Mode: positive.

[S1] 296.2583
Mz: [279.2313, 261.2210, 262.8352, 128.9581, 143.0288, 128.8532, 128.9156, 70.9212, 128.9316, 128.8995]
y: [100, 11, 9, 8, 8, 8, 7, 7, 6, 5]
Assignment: The ion is C18H34NO2+. tR 632 s.
Assigned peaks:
  m/z 261.2210 C18H29O+ loss of H2O + NH3
  m/z 279.2313 C18H31O2+ loss of NH3

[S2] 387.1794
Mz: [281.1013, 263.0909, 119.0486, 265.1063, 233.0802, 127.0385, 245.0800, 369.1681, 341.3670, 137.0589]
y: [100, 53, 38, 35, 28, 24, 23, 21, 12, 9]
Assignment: Best ion formula, uncertain: C22H27O6+. tR 570 s.
Assigned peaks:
  m/z 119.0486 C8H7O+
  m/z 127.0385 C6H7O3+
  m/z 137.0589 C8H9O2+
  m/z 233.0802 C13H13O4+
  m/z 245.0800 C14H13O4+
  m/z 263.0909 C14H15O5+
  m/z 265.1063 C14H17O5+
  m/z 281.1013 C14H17O6+
  m/z 369.1681 C22H25O5+ loss of H2O

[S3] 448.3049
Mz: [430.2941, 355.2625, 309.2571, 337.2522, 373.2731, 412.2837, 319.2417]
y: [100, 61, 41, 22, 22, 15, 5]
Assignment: The ion is C26H42NO5+. Class: Steroids and steroid derivatives. tR 546 s.
Assigned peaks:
  m/z 309.2571 C23H33+
  m/z 319.2417 C24H31+
  m/z 337.2522 C24H33O+
  m/z 355.2625 C24H35O2+ loss of C2H7NO3
  m/z 373.2731 C24H37O3+ loss of C2H5NO2
  m/z 412.2837 C26H38NO3+ loss of 2 H2O
  m/z 430.2941 C26H40NO4+ loss of H2O

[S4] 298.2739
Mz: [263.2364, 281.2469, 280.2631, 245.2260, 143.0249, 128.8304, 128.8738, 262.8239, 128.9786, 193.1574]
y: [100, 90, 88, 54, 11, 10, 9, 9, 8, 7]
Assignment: The ion is C18H36NO2+. tR 581 s.
Assigned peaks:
  m/z 245.2260 C18H29+ loss of 2 H2O + NH3
  m/z 263.2364 C18H31O+ loss of H2O + NH3
  m/z 280.2631 C18H34NO+ loss of H2O
  m/z 281.2469 C18H33O2+ loss of NH3

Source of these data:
Sample origin: Homo sapiens
Acquired on: LTQ Orbitrap
Treatment: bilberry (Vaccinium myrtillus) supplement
Time: 24 h
Method: positive ionization, DDA, LTQ Orbitrap
Material: urine
Project: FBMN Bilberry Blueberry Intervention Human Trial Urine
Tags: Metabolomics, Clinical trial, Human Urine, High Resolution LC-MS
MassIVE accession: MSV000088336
